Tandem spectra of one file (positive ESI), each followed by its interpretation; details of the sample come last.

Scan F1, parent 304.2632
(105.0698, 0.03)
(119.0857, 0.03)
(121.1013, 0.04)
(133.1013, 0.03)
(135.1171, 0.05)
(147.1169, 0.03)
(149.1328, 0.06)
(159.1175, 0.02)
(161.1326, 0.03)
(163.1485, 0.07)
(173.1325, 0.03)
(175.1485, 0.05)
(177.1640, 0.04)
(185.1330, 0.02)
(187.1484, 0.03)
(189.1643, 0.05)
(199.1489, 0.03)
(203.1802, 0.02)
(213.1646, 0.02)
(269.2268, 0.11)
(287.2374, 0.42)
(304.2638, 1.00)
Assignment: The ion is C20H34NO+. Class: Fatty Acyls. (p = 1.00). RT 20.0 min.
Fragment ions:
  304.2638 C20H34NO+ precursor
  287.2374 C20H31O+
  269.2268 C20H29+
  203.1802 C15H23+
  189.1643 C14H21+
  187.1484 C14H19+
  177.1640 C13H21+
  175.1485 C13H19+
  173.1325 C13H17+
  163.1485 C12H19+
  161.1326 C12H17+
  159.1175 C12H15+
  149.1328 C11H17+
  147.1169 C11H15+
  135.1171 C10H15+
  133.1013 C10H13+
  121.1013 C9H13+
  119.0857 C9H11+
  105.0698 C8H9+

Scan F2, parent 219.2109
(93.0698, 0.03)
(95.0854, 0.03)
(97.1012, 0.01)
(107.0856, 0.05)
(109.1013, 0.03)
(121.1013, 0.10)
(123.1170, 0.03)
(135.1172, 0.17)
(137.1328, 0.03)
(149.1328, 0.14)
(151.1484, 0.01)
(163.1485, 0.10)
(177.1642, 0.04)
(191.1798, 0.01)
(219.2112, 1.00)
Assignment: The ion is C16H27+. (p = 1.00). RT 20.5 min.
Fragment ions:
  219.2112 C16H27+ precursor
  191.1798 C14H23+
  177.1642 C13H21+
  163.1485 C12H19+
  151.1484 C11H19+
  149.1328 C11H17+
  137.1328 C10H17+
  135.1172 C10H15+
  123.1170 C9H15+
  121.1013 C9H13+
  109.1013 C8H13+
  107.0856 C8H11+
  95.0854 C7H11+
  93.0698 C7H9+

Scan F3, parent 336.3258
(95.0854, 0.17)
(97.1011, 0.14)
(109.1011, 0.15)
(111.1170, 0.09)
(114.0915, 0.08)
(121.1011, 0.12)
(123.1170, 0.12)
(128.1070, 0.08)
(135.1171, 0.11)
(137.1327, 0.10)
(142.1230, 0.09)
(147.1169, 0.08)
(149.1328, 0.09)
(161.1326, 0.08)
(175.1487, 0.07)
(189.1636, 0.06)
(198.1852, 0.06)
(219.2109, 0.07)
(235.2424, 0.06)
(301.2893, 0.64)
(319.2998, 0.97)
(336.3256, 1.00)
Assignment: The ion is C22H42NO+. (p = 0.98). RT 20.8 min.
Fragment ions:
  336.3256 C22H42NO+ precursor
  319.2998 C22H39O+
  301.2893 C22H37+
  235.2424 C17H31+
  219.2109 C16H27+
  198.1852 C12H24NO+
  175.1487 C13H19+
  161.1326 C12H17+
  149.1328 C11H17+
  147.1169 C11H15+
  142.1230 C8H16NO+
  137.1327 C10H17+
  135.1171 C10H15+
  128.1070 C7H14NO+
  123.1170 C9H15+
  121.1011 C9H13+
  114.0915 C6H12NO+
  111.1170 C8H15+
  109.1011 C8H13+
  97.1011 C7H13+
  95.0854 C7H11+

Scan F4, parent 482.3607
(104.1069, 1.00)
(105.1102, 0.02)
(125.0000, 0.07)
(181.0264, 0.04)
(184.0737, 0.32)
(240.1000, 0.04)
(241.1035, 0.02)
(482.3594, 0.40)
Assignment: Lipid LPC O-16:0 (C24H52NO6P, [M+H]+), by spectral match. Alternative with the same formula: PC O-16:0. Compound class: ether lysophosphatidylcholine. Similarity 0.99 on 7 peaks. RT 20.9 min.
Fragment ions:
  482.3594 C24H53NO6P+ precursor
  240.1000 C8H19NO5P+
  184.0737 C5H15NO4P+
  181.0264 C5H10O5P+
  125.0000 C2H6O4P+
  104.1069 C5H14NO+

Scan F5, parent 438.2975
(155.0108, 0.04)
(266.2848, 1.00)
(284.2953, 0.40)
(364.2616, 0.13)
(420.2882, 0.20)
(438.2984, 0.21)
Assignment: Lipid LPE O-16:1 (C21H44NO6P, [M+H]+), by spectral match. The chain is known only by its carbons and double bonds. Compound class: ether lysophosphatidylethanolamine. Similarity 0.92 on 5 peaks. RT 21.2 min.
Fragment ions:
  438.2984 C21H45NO6P+ precursor
  420.2882 C21H43NO5P+
  364.2616 C18H39NO4P+
  284.2953 C18H38NO+
  266.2848 C18H36N+
  155.0108 C3H8O5P+

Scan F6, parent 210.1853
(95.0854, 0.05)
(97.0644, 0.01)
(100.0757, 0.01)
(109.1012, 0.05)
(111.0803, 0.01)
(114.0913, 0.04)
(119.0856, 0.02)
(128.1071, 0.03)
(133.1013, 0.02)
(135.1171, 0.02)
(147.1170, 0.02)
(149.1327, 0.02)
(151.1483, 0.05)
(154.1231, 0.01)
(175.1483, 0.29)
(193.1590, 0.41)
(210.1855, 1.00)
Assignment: The ion is C13H24NO+. (p = 0.99). RT 21.2 min.
Fragment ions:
  210.1855 C13H24NO+ precursor
  193.1590 C13H21O+
  175.1483 C13H19+
  151.1483 C11H19+
  149.1327 C11H17+
  147.1170 C11H15+
  133.1013 C10H13+
  128.1071 C7H14NO+
  114.0913 C6H12NO+
  109.1012 C8H13+
  95.0854 C7H11+

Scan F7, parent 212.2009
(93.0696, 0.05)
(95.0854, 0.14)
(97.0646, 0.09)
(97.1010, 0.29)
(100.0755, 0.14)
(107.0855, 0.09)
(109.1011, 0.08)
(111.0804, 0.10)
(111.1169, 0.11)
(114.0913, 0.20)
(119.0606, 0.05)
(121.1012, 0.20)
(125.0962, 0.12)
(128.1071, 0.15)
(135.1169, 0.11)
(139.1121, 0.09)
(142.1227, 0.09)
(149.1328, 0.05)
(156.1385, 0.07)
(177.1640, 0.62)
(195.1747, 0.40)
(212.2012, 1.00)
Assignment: The ion is C13H26NO+. (p = 0.99). RT 21.3 min.
Fragment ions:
  212.2012 C13H26NO+ precursor
  195.1747 C13H23O+
  177.1640 C13H21+
  156.1385 C9H18NO+
  149.1328 C11H17+
  142.1227 C8H16NO+
  139.1121 C9H15O+
  135.1169 C10H15+
  128.1071 C7H14NO+
  125.0962 C8H13O+
  114.0913 C6H12NO+
  111.1169 C8H15+
  111.0804 C7H11O+
  109.1011 C8H13+
  107.0855 C8H11+
  100.0755 C5H10NO+
  97.1010 C7H13+
  97.0646 C6H9O+
  95.0854 C7H11+
  93.0696 C7H9+

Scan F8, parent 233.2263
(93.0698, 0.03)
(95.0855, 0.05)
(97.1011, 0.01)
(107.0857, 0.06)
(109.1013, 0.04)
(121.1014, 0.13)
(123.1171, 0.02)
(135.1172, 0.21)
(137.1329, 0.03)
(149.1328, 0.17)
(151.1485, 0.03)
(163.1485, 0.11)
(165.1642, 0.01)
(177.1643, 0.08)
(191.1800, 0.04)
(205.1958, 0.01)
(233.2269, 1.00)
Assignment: The ion is C17H29+. (p = 1.00). RT 22.0 min.
Fragment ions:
  233.2269 C17H29+ precursor
  191.1800 C14H23+
  177.1643 C13H21+
  165.1642 C12H21+
  163.1485 C12H19+
  151.1485 C11H19+
  149.1328 C11H17+
  137.1329 C10H17+
  135.1172 C10H15+
  123.1171 C9H15+
  121.1014 C9H13+
  109.1013 C8H13+
  107.0857 C8H11+
  97.1011 C7H13+
  95.0855 C7H11+
  93.0698 C7H9+

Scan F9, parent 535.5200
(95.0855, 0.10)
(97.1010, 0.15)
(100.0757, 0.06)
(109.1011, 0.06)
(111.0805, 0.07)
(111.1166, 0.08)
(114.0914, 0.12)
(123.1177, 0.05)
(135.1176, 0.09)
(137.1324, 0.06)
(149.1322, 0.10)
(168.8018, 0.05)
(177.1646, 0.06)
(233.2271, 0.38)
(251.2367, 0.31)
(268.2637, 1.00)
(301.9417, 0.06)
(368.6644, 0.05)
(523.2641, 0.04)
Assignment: Best ion formula, uncertain: C34H67N2O2+. (p = 0.81). RT 22.0 min.
Fragment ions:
  268.2637 C17H34NO+
  251.2367 C17H31O+
  233.2271 C17H29+
  177.1646 C13H21+
  149.1322 C11H17+
  137.1324 C10H17+
  135.1176 C10H15+
  123.1177 C9H15+
  114.0914 C6H12NO+
  111.1166 C8H15+
  111.0805 C7H11O+
  109.1011 C8H13+
  100.0757 C5H10NO+
  97.1010 C7H13+
  95.0855 C7H11+

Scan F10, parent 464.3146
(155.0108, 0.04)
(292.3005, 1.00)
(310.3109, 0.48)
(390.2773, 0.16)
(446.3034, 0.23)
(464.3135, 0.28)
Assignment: [M+H]+ of LPE O-18:2, C23H46NO6P. (p = 0.95). RT 22.1 min.
Fragment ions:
  464.3135 C23H47NO6P+ precursor
  446.3034 C23H45NO5P+
  390.2773 C20H41NO4P+
  310.3109 C20H40NO+
  292.3005 C20H38N+
  155.0108 C3H8O5P+

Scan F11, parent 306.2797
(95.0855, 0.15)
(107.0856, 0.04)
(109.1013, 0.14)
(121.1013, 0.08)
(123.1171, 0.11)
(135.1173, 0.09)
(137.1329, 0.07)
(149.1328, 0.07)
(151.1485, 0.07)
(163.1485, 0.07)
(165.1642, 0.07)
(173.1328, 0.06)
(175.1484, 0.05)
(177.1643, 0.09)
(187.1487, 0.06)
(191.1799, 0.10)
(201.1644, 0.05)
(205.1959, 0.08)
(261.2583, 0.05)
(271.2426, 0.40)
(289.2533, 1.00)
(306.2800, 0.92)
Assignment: The ion is C20H36NO+. (p = 1.00). RT 22.8 min.
Fragment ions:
  306.2800 C20H36NO+ precursor
  289.2533 C20H33O+
  271.2426 C20H31+
  261.2583 C19H33+
  205.1959 C15H25+
  191.1799 C14H23+
  177.1643 C13H21+
  175.1484 C13H19+
  165.1642 C12H21+
  163.1485 C12H19+
  151.1485 C11H19+
  149.1328 C11H17+
  137.1329 C10H17+
  135.1173 C10H15+
  123.1171 C9H15+
  121.1013 C9H13+
  109.1013 C8H13+
  95.0855 C7H11+

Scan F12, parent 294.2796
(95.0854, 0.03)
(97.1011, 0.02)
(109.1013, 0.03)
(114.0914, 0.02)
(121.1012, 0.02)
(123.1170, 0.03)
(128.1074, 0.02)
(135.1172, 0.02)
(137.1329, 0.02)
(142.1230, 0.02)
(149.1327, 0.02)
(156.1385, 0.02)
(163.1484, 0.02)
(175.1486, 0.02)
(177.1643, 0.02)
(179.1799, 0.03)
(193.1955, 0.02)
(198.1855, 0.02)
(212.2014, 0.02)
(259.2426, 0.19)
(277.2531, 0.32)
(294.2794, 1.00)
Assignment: The ion is C19H36NO+. (p = 0.95). RT 23.7 min.
Fragment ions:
  294.2794 C19H36NO+ precursor
  277.2531 C19H33O+
  259.2426 C19H31+
  212.2014 C13H26NO+
  198.1855 C12H24NO+
  193.1955 C14H25+
  179.1799 C13H23+
  177.1643 C13H21+
  163.1484 C12H19+
  156.1385 C9H18NO+
  149.1327 C11H17+
  142.1230 C8H16NO+
  137.1329 C10H17+
  135.1172 C10H15+
  128.1074 C7H14NO+
  123.1170 C9H15+
  121.1012 C9H13+
  114.0914 C6H12NO+
  109.1013 C8H13+
  97.1011 C7H13+
  95.0854 C7H11+

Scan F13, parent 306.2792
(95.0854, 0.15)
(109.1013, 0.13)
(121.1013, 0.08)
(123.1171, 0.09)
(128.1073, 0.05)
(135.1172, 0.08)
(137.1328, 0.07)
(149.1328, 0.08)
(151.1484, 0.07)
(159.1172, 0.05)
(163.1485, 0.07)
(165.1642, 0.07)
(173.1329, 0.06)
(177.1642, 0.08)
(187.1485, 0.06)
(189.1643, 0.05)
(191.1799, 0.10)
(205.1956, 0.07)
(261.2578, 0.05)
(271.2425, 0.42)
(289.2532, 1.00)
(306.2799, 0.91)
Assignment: The ion is C20H36NO+. (p = 1.00). RT 23.8 min.
Fragment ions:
  306.2799 C20H36NO+ precursor
  289.2532 C20H33O+
  271.2425 C20H31+
  261.2578 C19H33+
  205.1956 C15H25+
  191.1799 C14H23+
  189.1643 C14H21+
  177.1642 C13H21+
  165.1642 C12H21+
  163.1485 C12H19+
  159.1172 C12H15+
  151.1484 C11H19+
  149.1328 C11H17+
  137.1328 C10H17+
  135.1172 C10H15+
  128.1073 C7H14NO+
  123.1171 C9H15+
  121.1013 C9H13+
  109.1013 C8H13+
  95.0854 C7H11+

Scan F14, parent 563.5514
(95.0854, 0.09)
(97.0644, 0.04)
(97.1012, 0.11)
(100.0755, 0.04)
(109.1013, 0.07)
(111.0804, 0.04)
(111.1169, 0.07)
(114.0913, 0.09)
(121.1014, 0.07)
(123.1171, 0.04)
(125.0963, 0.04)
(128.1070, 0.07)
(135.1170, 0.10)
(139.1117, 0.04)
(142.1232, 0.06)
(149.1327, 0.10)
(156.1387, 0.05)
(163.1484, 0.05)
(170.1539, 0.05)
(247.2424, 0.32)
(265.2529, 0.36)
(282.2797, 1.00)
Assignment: The ion is C36H71N2O2+. Class: Fatty Acyls. (p = 1.00). RT 24.1 min.
Fragment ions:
  282.2797 C18H36NO+
  265.2529 C18H33O+
  247.2424 C18H31+
  170.1539 C10H20NO+
  163.1484 C12H19+
  156.1387 C9H18NO+
  149.1327 C11H17+
  142.1232 C8H16NO+
  135.1170 C10H15+
  128.1070 C7H14NO+
  125.0963 C8H13O+
  121.1014 C9H13+
  114.0913 C6H12NO+
  111.1169 C8H15+
  111.0804 C7H11O+
  109.1013 C8H13+
  100.0755 C5H10NO+
  97.1012 C7H13+
  95.0854 C7H11+

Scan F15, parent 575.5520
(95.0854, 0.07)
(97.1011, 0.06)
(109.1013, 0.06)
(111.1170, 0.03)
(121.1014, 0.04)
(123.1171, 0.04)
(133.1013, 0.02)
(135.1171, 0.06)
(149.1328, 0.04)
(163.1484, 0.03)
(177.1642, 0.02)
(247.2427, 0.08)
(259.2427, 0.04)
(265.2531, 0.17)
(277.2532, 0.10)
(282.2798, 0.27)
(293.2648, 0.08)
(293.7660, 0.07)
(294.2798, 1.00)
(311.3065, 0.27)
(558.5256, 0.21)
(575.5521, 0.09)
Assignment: Likely formula C37H70N2O2 ([M+H]+, ion C37H71N2O2+). (p = 0.96). RT 24.2 min.
Fragment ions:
  575.5521 C37H71N2O2+ precursor
  558.5256 C37H68NO2+
  311.3065 C19H39N2O+
  294.2798 C19H36NO+
  282.2798 C18H36NO+
  277.2532 C19H33O+
  265.2531 C18H33O+
  259.2427 C19H31+
  247.2427 C18H31+
  149.1328 C11H17+
  135.1171 C10H15+
  121.1014 C9H13+
  109.1013 C8H13+
  97.1011 C7H13+
  95.0854 C7H11+
Ranked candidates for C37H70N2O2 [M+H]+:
  0.43 N-[[[(E)-octadec-9-enoyl]amino]methyl]octadec-9-enamide, CCCCCCCCC=CCCCCCCCC(=O)NCNC(=O)CCCCCCCC=CCCCCCCCC
  0.57 something else

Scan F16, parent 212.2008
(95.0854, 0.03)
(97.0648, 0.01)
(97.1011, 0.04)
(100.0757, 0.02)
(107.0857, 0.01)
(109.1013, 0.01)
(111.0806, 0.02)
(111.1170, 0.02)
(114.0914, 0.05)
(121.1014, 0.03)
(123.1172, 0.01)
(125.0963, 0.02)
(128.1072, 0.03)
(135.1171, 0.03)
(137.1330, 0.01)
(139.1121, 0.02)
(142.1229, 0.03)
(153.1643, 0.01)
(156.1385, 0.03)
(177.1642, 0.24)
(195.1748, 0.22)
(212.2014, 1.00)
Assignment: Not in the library, but it fragments like delta-Tridecalactone (CCCCCCCCC1CCCC(=O)O1) offset by -0.9840 = +HN -O. 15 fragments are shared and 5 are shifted. Formula C13H25NO, [M+H]+. Suggests O replaced by NH (such as acid to amide). The link is tentative. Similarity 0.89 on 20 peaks. RT 24.3 min.
Fragment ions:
  212.2014 C13H26NO+ precursor
  195.1748 C13H23O+
  177.1642 C13H21+
  156.1385 C9H18NO+
  142.1229 C8H16NO+
  139.1121 C9H15O+
  137.1330 C10H17+
  135.1171 C10H15+
  128.1072 C7H14NO+
  125.0963 C8H13O+
  123.1172 C9H15+
  114.0914 C6H12NO+
  111.1170 C8H15+
  109.1013 C8H13+
  107.0857 C8H11+
  100.0757 C5H10NO+
  97.1011 C7H13+
  95.0854 C7H11+

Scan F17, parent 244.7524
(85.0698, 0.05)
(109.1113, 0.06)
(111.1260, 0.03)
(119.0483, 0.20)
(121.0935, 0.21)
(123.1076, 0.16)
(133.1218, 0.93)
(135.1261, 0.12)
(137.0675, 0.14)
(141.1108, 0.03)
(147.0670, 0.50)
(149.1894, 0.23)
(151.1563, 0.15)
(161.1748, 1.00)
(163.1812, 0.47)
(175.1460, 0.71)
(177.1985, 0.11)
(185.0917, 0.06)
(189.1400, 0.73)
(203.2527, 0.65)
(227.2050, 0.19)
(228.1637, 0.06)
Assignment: No confident match or formula. RT 24.8 min.

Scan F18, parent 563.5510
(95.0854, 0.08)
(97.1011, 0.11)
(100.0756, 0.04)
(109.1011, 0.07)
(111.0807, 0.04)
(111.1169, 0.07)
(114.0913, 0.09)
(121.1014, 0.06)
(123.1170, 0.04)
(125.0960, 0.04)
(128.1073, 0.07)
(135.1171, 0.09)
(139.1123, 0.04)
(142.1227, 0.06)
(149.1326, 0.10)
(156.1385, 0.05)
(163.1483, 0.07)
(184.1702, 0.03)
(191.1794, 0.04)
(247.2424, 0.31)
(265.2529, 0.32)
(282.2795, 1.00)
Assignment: The ion is C36H71N2O2+. Class: Fatty Acyls. (p = 1.00). RT 25.1 min.
Fragment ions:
  282.2795 C18H36NO+
  265.2529 C18H33O+
  247.2424 C18H31+
  163.1483 C12H19+
  156.1385 C9H18NO+
  149.1326 C11H17+
  142.1227 C8H16NO+
  139.1123 C9H15O+
  135.1171 C10H15+
  128.1073 C7H14NO+
  123.1170 C9H15+
  121.1014 C9H13+
  114.0913 C6H12NO+
  111.1169 C8H15+
  111.0807 C7H11O+
  109.1011 C8H13+
  100.0756 C5H10NO+
  97.1011 C7H13+
  95.0854 C7H11+

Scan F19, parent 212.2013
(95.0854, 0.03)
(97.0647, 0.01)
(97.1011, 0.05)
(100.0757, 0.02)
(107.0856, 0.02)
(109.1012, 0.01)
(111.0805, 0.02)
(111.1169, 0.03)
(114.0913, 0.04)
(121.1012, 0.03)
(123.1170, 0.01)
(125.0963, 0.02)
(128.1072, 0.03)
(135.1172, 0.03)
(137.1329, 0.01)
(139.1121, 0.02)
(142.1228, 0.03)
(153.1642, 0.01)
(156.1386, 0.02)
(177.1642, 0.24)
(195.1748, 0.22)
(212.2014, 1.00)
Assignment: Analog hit: delta-Tridecalactone | CCCCCCCCC1CCCC(=O)O1 | [M+H]+ | delta -0.9840 | +HN -O. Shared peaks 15, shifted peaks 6. Ion C13H26NO+, neutral C13H25NO. Probably O replaced by NH (such as acid to amide); the site is not known. The scaffold is a hypothesis. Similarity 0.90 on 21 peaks. RT 25.5 min.
Fragment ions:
  212.2014 C13H26NO+ precursor
  195.1748 C13H23O+
  177.1642 C13H21+
  156.1386 C9H18NO+
  142.1228 C8H16NO+
  139.1121 C9H15O+
  137.1329 C10H17+
  135.1172 C10H15+
  128.1072 C7H14NO+
  125.0963 C8H13O+
  123.1170 C9H15+
  114.0913 C6H12NO+
  111.1169 C8H15+
  109.1012 C8H13+
  107.0856 C8H11+
  100.0757 C5H10NO+
  97.1011 C7H13+
  95.0854 C7H11+

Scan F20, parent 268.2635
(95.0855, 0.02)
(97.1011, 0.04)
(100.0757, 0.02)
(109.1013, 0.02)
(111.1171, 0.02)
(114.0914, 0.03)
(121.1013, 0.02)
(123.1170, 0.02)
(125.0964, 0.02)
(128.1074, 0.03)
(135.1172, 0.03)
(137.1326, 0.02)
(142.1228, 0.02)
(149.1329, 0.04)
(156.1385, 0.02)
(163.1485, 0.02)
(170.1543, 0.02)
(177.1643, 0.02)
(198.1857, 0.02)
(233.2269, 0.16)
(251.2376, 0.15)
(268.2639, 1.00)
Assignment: The ion is C17H34NO+. (p = 0.97). RT 25.7 min.
Fragment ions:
  268.2639 C17H34NO+ precursor
  251.2376 C17H31O+
  233.2269 C17H29+
  198.1857 C12H24NO+
  170.1543 C10H20NO+
  156.1385 C9H18NO+
  142.1228 C8H16NO+
  137.1326 C10H17+
  135.1172 C10H15+
  128.1074 C7H14NO+
  125.0964 C8H13O+
  123.1170 C9H15+
  121.1013 C9H13+
  114.0914 C6H12NO+
  111.1171 C8H15+
  109.1013 C8H13+
  100.0757 C5H10NO+
  97.1011 C7H13+
  95.0855 C7H11+

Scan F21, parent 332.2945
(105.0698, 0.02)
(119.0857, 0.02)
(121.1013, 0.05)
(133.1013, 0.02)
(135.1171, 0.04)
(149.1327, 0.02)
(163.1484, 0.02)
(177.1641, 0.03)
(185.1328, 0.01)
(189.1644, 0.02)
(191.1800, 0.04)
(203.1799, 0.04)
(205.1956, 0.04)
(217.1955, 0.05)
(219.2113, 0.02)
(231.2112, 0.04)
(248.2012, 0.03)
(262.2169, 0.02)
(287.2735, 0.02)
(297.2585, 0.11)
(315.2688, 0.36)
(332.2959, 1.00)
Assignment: The ion is C22H38NO+. Class: Fatty Acyls. (p = 1.00). RT 25.8 min.
Fragment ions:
  332.2959 C22H38NO+ precursor
  315.2688 C22H35O+
  297.2585 C22H33+
  287.2735 C21H35+
  262.2169 C17H28NO+
  248.2012 C16H26NO+
  231.2112 C17H27+
  219.2113 C16H27+
  217.1955 C16H25+
  205.1956 C15H25+
  203.1799 C15H23+
  191.1800 C14H23+
  189.1644 C14H21+
  177.1641 C13H21+
  163.1484 C12H19+
  149.1327 C11H17+
  135.1171 C10H15+
  133.1013 C10H13+
  121.1013 C9H13+
  119.0857 C9H11+
  105.0698 C8H9+

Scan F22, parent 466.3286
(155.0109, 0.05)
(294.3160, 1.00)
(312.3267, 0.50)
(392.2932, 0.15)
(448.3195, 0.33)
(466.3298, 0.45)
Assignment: Likely formula C23H48NO6P ([M+H]+, ion C23H49NO6P+). Class: Glycerophospholipids. (p = 0.98). RT 25.9 min.
Fragment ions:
  466.3298 C23H49NO6P+ precursor
  448.3195 C23H47NO5P+
  392.2932 C20H43NO4P+
  312.3267 C20H42NO+
  294.3160 C20H40N+
  155.0109 C3H8O5P+

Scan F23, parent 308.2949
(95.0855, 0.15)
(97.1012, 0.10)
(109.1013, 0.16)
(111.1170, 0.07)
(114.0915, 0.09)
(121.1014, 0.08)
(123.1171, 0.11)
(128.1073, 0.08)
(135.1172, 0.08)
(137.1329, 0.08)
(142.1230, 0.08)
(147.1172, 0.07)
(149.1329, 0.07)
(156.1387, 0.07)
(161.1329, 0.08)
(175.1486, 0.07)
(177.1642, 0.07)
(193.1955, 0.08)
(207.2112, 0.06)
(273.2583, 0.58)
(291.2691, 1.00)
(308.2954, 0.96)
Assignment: The ion is C20H38NO+. (p = 0.99). RT 26.6 min.
Fragment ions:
  308.2954 C20H38NO+ precursor
  291.2691 C20H35O+
  273.2583 C20H33+
  207.2112 C15H27+
  193.1955 C14H25+
  177.1642 C13H21+
  161.1329 C12H17+
  156.1387 C9H18NO+
  149.1329 C11H17+
  147.1172 C11H15+
  142.1230 C8H16NO+
  137.1329 C10H17+
  135.1172 C10H15+
  128.1073 C7H14NO+
  123.1171 C9H15+
  121.1014 C9H13+
  114.0915 C6H12NO+
  111.1170 C8H15+
  109.1013 C8H13+
  97.1012 C7H13+
  95.0855 C7H11+

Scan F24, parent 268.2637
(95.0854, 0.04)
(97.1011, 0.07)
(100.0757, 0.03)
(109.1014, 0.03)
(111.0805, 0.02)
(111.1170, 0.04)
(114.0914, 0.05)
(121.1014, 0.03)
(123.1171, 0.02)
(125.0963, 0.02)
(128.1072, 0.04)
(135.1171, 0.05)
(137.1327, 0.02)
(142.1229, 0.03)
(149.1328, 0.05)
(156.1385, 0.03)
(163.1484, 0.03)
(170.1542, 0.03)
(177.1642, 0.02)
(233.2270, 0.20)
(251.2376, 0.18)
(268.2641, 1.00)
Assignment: The ion is C17H34NO+. (p = 0.98). RT 26.9 min.
Fragment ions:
  268.2641 C17H34NO+ precursor
  251.2376 C17H31O+
  233.2270 C17H29+
  170.1542 C10H20NO+
  156.1385 C9H18NO+
  142.1229 C8H16NO+
  137.1327 C10H17+
  135.1171 C10H15+
  128.1072 C7H14NO+
  125.0963 C8H13O+
  123.1171 C9H15+
  121.1014 C9H13+
  114.0914 C6H12NO+
  111.1170 C8H15+
  111.0805 C7H11O+
  109.1014 C8H13+
  100.0757 C5H10NO+
  97.1011 C7H13+
  95.0854 C7H11+

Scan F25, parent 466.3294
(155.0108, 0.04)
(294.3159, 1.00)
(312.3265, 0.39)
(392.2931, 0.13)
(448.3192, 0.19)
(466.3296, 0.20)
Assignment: Likely formula C23H48NO6P ([M+H]+, ion C23H49NO6P+). Class: Glycerophospholipids. (p = 0.98). RT 27.0 min.
Fragment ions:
  466.3296 C23H49NO6P+ precursor
  448.3192 C23H47NO5P+
  392.2931 C20H43NO4P+
  312.3265 C20H42NO+
  294.3159 C20H40N+
  155.0108 C3H8O5P+

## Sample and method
Source: Homo sapiens
MS platform: LTQ Orbitrap Velos
Time: 12 hours
Material: Calu-3 2B4 cells
Treatment: mock infection
Method: lipidomics, positive mode
Study: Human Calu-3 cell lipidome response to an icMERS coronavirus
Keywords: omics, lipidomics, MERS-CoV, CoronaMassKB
